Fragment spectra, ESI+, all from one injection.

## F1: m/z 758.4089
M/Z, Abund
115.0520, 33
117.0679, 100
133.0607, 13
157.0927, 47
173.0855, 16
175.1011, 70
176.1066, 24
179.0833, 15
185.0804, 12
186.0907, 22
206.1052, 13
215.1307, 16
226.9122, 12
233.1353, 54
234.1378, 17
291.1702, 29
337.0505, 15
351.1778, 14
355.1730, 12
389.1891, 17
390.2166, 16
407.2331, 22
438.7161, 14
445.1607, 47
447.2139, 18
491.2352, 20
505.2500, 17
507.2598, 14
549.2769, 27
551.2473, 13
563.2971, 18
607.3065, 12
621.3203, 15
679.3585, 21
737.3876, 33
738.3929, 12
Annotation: Formula C41H50F3N9O2 ([M+H]+), rings plus double bonds: 20. No structure assigned. RT 10.6 min.
Assigned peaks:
- 115.0520 C9H7+
- 117.0679 C9H9+
- 173.0855 C8H11F2N2+
- 175.1011 C8H13F2N2+
- 186.0907 C9H13FNO2+
- 351.1778 C20H23N4O2+
- 355.1730 C17H20FN8+

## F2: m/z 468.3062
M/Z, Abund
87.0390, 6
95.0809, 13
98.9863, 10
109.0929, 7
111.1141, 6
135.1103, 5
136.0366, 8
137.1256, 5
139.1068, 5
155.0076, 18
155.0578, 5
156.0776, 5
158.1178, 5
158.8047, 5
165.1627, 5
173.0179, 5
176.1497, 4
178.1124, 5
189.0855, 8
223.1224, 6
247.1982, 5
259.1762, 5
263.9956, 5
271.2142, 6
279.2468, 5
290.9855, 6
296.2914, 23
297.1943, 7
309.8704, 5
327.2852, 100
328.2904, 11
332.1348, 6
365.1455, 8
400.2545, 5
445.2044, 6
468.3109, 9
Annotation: LPE 17:0, C22H46NO7P, [M+H]+; lysophosphatidylethanolamine by its class-specific fragments. RT 6.9 min.
Assigned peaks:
- 155.0076 C3H8O5P+
- 156.0776 C4H15NO3P+
- 165.1627 C12H21+
- 173.0179 C3H10O6P+
- 296.2914 C19H38NO+
- 327.2852 C20H39O3+

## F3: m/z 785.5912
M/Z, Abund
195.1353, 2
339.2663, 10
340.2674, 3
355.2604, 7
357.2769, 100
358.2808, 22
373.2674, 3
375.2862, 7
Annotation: Ion formula C48H81O8+; adduct and structure open. Class: Steroids and steroid derivatives. Confidence 1.00. RT 6.4 min.
Assigned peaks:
- 339.2663 C24H35O+
- 355.2604 C24H35O2+
- 357.2769 C24H37O2+
- 375.2862 C24H39O3+

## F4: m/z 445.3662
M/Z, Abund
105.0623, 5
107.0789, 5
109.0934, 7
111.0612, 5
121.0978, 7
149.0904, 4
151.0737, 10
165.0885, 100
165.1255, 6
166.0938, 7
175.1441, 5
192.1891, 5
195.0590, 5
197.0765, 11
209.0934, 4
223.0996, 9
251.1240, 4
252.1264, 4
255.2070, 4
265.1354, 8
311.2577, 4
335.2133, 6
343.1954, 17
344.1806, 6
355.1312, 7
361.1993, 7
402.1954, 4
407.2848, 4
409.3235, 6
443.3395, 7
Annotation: Ion formula C29H49O3+; adduct and structure open. Class: Prenol lipids. Confidence 0.92. RT 8.4 min.
Assigned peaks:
- 151.0737 C9H11O2+
- 165.0885 C10H13O2+
- 165.1255 C11H17O+
- 255.2070 C19H27+

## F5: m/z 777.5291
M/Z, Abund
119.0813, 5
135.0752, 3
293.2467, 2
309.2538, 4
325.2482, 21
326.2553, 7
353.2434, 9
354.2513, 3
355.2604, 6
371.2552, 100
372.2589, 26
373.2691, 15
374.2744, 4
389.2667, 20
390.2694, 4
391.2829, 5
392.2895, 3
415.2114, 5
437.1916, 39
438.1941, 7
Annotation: Ion formula C48H73O8+; adduct and structure open. Class: Steroids and steroid derivatives. Confidence 0.98. RT 6.0 min.
Assigned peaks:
- 325.2482 C23H33O+
- 353.2434 C24H33O2+
- 355.2604 C24H35O2+
- 371.2552 C24H35O3+
- 373.2691 C24H37O3+
- 389.2667 C24H37O4+
- 437.1916 C26H29O6+

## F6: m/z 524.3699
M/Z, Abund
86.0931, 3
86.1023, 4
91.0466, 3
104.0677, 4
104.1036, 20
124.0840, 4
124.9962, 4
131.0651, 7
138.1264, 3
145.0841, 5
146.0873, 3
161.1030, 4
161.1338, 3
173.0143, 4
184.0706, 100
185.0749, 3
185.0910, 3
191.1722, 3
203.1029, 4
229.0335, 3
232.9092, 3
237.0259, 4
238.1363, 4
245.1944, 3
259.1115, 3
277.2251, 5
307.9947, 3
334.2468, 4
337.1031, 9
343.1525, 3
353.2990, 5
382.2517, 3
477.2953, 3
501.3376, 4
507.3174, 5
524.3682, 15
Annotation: Ion formula C26H55NO7P+; adduct and structure open. Class: Glycerophospholipids. Confidence 1.00. RT 7.4 min.
Assigned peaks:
- 145.0841 C7H13O3+
- 184.0706 C5H15NO4P+
- 353.2990 C22H41O3+
- 524.3682 precursor

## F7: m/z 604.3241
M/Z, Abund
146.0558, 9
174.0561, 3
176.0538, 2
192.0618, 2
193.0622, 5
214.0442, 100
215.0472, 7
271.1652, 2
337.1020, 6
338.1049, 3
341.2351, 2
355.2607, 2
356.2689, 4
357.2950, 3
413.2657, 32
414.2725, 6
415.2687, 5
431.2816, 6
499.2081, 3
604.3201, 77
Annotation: Ion C34H47NNaO7+, likely [M+Na]+ of C34H47NO7; structure open. Class: Steroids and steroid derivatives. This ion alone may not settle the call. Confidence 0.91. RT 6.4 min.
Assigned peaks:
- 146.0558 C7H9NNaO+
- 193.0622 C14H9O+
- 214.0442 C10H9NNaO3+
- 413.2657 C26H37O4+
- 604.3201 precursor

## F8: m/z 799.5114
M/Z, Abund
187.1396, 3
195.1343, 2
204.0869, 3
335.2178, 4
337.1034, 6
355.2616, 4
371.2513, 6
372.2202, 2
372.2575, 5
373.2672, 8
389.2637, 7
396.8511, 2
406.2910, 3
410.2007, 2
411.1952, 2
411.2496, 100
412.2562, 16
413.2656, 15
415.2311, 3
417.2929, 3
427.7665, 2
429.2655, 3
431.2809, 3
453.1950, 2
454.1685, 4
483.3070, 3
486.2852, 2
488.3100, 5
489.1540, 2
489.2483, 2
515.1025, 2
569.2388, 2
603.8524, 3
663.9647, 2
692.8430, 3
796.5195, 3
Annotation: Ion formula C48H72NaO8+; adduct and structure open. Class: Steroids and steroid derivatives. Confidence 0.99. RT 6.1 min.
Assigned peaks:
- 337.1034 C20H17O5+
- 355.2616 C24H35O2+
- 371.2513 C22H36NaO3+
- 411.2496 C26H35O4+
- 413.2656 C26H37O4+

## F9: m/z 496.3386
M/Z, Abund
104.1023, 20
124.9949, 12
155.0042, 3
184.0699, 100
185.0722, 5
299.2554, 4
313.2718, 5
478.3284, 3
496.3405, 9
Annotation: Ion formula C24H51NO7P+; adduct and structure open. Class: Glycerophospholipids. Confidence 0.99. RT 6.7 min.
Assigned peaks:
- 184.0699 C9H12O4+•
- 299.2554 C18H35O3+
- 313.2718 C19H37O3+

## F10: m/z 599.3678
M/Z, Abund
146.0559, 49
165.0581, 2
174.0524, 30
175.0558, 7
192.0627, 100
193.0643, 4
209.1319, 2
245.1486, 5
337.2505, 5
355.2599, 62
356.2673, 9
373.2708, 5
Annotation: Ion C34H51N2O7+, likely [M+NH4]+ of C34H47NO7; structure open. Class: Steroids and steroid derivatives. Confidence 0.95. RT 6.4 min.
Assigned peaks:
- 174.0524 C10H8NO2+
- 192.0627 C10H10NO3+
- 245.1486 C11H21N2O4+
- 337.2505 C24H33O+
- 355.2599 C24H35O2+
- 373.2708 C24H37O3+
Structure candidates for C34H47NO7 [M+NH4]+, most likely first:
- CC(CCC(=O)O)C1CCC2C3C(O)CC4CC(OC(=O)CC5C(=O)Nc6ccccc65)CCC4(C)C3CC(O)C12C (in silico), p=0.15
- something else, p=0.85

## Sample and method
Organism: Mus musculus
MS platform: maXis
Preparation in this study: Feces extracted overnight in 70:30 methanol-water, homogenized; C18 HPLC or UPLC with water-acetonitrile 0.1% formic acid gradient; Bruker maXis qTOF, positive-ion data-dependent MS/MS.
Strain: C57BL/6NHsd
Material: feces
Dataset: Letrozole Treated Mice Fecal Metabolome
